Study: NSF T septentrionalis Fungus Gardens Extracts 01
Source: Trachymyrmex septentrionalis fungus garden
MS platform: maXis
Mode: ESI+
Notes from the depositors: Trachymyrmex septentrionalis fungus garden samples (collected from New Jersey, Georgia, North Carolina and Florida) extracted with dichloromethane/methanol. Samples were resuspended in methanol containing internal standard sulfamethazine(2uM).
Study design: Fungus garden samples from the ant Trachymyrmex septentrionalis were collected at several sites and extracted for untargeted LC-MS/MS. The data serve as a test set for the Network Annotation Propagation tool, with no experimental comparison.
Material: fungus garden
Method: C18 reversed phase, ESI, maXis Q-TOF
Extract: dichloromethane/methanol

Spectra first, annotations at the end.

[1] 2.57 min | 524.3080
314.1707:100[C14H24N3O5+] 217.1172:53[C9H17N2O4+] 315.1757:17 183.1507:12 195.1115:9 211.1436:9[C11H19N2O2+] 218.1208:9 296.1631:7 396.0812:6 239.1475:6 293.1229:5[C13H17N4O4+] 168.9112:4 488.3688:4 453.9456:4 170.9832:4 308.2071:4 471.0644:4
[2] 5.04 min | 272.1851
195.1369:100[C12H19O2+] 209.1569:14 172.8841:13 193.1555:11 199.0968:11[C10H15O4+] 183.1194:10 255.1604:10 213.9869:10 204.8367:9 196.1422:9 193.9981:8 179.1138:8 219.1435:8 270.2290:7 219.0146:7 197.0953:7 253.0777:6
[3] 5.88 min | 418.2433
401.2180:100[C20H33O8+] 173.0830:96[C11H11NO+•] 273.1692:48[C14H25O5+] 255.1578:46[C14H23O4+] 211.1319:26[C12H19O3+] 402.2195:18 256.1642:15 286.1736:13 160.0458:11 226.9672:9 382.1620:9 409.1896:9 173.1358:8 174.0833:8 251.0568:8 217.0452:8 383.2222:8 319.2133:7 403.2197:7 218.0085:7 254.7742:7 232.9794:7 173.1819:6 318.1301:6 270.0522:6 250.9711:6 262.9898:6 255.1215:6[C13H19O5+]
[4] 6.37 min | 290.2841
198.2218:100[C13H28N+] 290.2827:89[precursor] 217.1669:14 197.8789:13 199.2407:11 249.1837:11 263.1020:10 219.1366:9 210.1445:8 190.0751:7 238.1202:7 234.7697:7 199.2238:6 258.1326:6 206.1153:5
[5] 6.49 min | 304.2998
212.2373:100[C14H30N+] 304.3000:64[precursor] 213.2408:14 302.2487:9 220.1695:6
[6] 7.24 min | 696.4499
292.2273:100[C18H30NO2+] 448.2800:81[C24H38N3O5+] 379.2568:55 430.2671:55 361.2490:53[C21H33N2O3+] 256.1264:42 299.2551:41 449.2801:38 310.2346:36[C13H32N3O5+] 675.3849:32 351.2615:32 231.1688:31 657.3691:29 466.2885:27 264.2325:26[C17H30NO+] 293.2287:21 465.3128:20 311.2404:18 693.4714:17 362.2472:16[C25H32NO+] 274.1400:16[C11H20N3O5+] 639.3676:15 448.1777:15 318.2012:14[C14H28N3O5+] 333.2510:13 547.3427:13 420.2816:12[C18H38N5O6+] 270.1950:12[C17H24N3+]
[7] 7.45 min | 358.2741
191.1429:100[C13H19O+] 192.1456:14 208.1120:13
[8] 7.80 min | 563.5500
282.2796:100[C18H36NO+] 200.2005:28[C12H26NO+] 283.2836:19 201.2036:6
[9] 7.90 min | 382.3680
364.3578:100[C24H46NO+] 365.3586:17 282.2817:14 307.1706:12 311.2987:7 265.2507:7 279.1786:5 367.3617:4 283.2866:4
[10] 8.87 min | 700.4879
559.4716:100 537.4832:92[C32H66NaO4+] 300.2627:40 538.4875:38 363.2463:35 509.4580:32 549.4875:31 657.4530:29 301.2675:26 560.4718:25 299.2575:23[C18H35O3+] 362.3403:22 325.2671:21 700.4824:20[precursor] 336.3220:19[C20H43NNaO+] 643.4166:18 510.4585:18 195.0070:17 211.0347:16[C4H13NaO6P+] 523.4749:15 415.2170:14 561.4798:14 389.2970:14 401.1956:14 307.2706:13 539.4928:13 476.2834:13 402.2072:12
[11] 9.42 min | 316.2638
316.2632:100[precursor] 234.1852:59[C15H24NO+] 235.1885:11 218.1545:5[C14H20NO+] 178.1238:3
[12] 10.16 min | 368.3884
368.3883:100[precursor] 312.3260:14[C20H42NO+] 284.2947:4[C18H38NO+] 366.3715:3 313.3282:2 256.2637:2[C16H34NO+] 285.2998:1 314.3320:1
[13] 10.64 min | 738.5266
549.4883:100[C35H65O4+] 299.2577:34[C18H35O3+] 550.4911:31 313.2718:16 325.2759:11[C23H35N+•] 551.4982:11 311.2580:10[C19H35O3+] 691.4854:5 300.2634:5 475.2406:5 247.0591:5[C13H11O5+] 195.0065:5 395.3894:5[C26H51O2+] 722.6931:4 287.2023:4 610.4473:4 309.1370:4 433.3233:4 327.2950:4
[14] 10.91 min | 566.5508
310.3115:100[C20H40NO+] 282.2791:82[C18H36NO+] 283.2817:37 311.3189:17 300.2904:15[C18H38NO2+] 261.1283:9 564.5005:9 477.2946:8 215.0498:8 547.4359:7 328.3215:7[C20H42NO2+] 370.2461:6 402.3075:6 268.2740:6 284.2873:6 527.4155:6 295.3080:6 563.5299:6 203.1884:6 281.2940:6 564.5435:6 311.2919:6 564.3714:5 550.4691:5 521.5386:5 369.3238:5 252.0906:4 260.1473:4
[15] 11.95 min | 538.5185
282.2796:100[C18H36NO+] 254.2469:49[C16H32NO+] 310.3091:42[C20H40NO+] 283.2803:34 212.2001:15[C13H26NO+] 535.3086:14 300.0746:14 535.3515:13 367.1659:12 301.2953:11 310.2704:11 525.1049:10 520.5488:10 255.2572:8 209.0360:7 535.3964:7 535.5001:7 311.3171:6 536.4935:6 285.2276:4
[16] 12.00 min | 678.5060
523.4722:100[C33H63O4+] 524.4739:28 207.2078:12 663.4567:10 537.3176:9 525.4772:6 535.4751:5

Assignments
1 (524.3080): Likely formula C25H41N5O7 ([M+H]+, ion C25H42N5O7+). Likely class: Polypeptides. (p = 0.94).
Ranked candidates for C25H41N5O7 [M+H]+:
CCC(C)C(NC(=O)C1CCCN1)C(=O)N1CCCC1C(=O)N1CCCC1C(=O)NC(C(=O)O)C(C)O (in silico) (0.16)
CC(C)CC(NC(=O)C1CCCN1)C(=O)N1CCCC1C(=O)N1CCCC1C(=O)NC(C(=O)O)C(C)O (in silico) (0.08)
not listed (0.76)
2 (272.1851): The ion is C14H26NO4+. (p = 0.90)
3 (418.2433): The ion is C20H36NO8+.
4 (290.2841): The ion is C20H36N+.
5 (304.2998): The ion is C21H38N+. Likely class: Benzene and substituted derivatives. (p = 1.00)
6 (696.4499): Likely formula C35H61N5O9 ([M+H]+, ion C35H62N5O9+). Likely class: Peptidomimetics. (p = 0.96).
Ranked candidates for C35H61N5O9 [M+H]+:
Stephensiolide J, CCCCCCCCC=CCCCC(=O)NC1C(=O)NC(CO)C(=O)NC(CO)C(=O)NC(C(C)C)C(=O)NC(C(C)CC)C(=O)OC1C (0.16)
not listed (0.84)
7 (358.2741): Likely formula C23H32O2 ([M+NH4]+, ion C23H36NO2+). (p = 0.91).
Ranked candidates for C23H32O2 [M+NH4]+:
CC(C)(C)c1cc(C(C)(C)c2ccc(O)c(C(C)(C)C)c2)ccc1O (0.09)
Cc1cc(O)c(C(C)C)cc1C(C)(C)c1cc(C(C)C)c(O)cc1C (0.04)
not listed (0.87)
8 (563.5500): The ion is C36H71N2O2+. (p = 0.99)
9 (382.3680): The ion is C24H48NO2+. (p = 0.94)
10 (700.4879): [M+Na]+ of PE 31:0, C36H72NO8P. This ion alone may not settle the call.
11 (316.2638): Likely formula C21H33NO ([M+H]+, ion C21H34NO+). (p = 0.92).
Ranked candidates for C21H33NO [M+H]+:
2,6-ditert-butyl-4-(cyclohexyliminomethyl)phenol, CC(C)(C)c1cc(C=NC2CCCCC2)cc(C(C)(C)C)c1O (0.28)
2,4-ditert-butyl-6-(cyclohexyliminomethyl)phenol, CC(C)(C)c1cc(C=NC2CCCCC2)c(O)c(C(C)(C)C)c1 (0.26)
not listed (0.46)
12 (368.3884): Likely formula C24H49NO ([M+H]+, ion C24H50NO+). Likely class: Fatty Acyls. (p = 0.98)
13 (738.5266): Lipid: PG 32:1 (C38H73O10P, [M+NH4]+).
14 (566.5508): Likely formula C36H71NO3 ([M+H]+, ion C36H72NO3+). Likely class: Fatty Acyls. (p = 0.94).
Ranked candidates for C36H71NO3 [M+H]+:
CCCCCCCCCCCCCCCCCC(=O)NCCOC(=O)CCCCCCCCCCCCCCC (in silico) (0.08)
CCCCCCCCCCCCCCCCCC(=O)OCCNC(=O)CCCCCCCCCCCCCCC (in silico) (0.06)
N-hexadecanoyl-N-(2-hydroxyethyl)octadecanamide, CCCCCCCCCCCCCCCCCC(=O)N(CCO)C(=O)CCCCCCCCCCCCCCC (0.05)
not listed (0.81)
15 (538.5185): The ion is C34H68NO3+. Likely class: Fatty Acyls. (p = 0.98)
16 (678.5060): The ion is C36H73NO8P+. (p = 0.97)
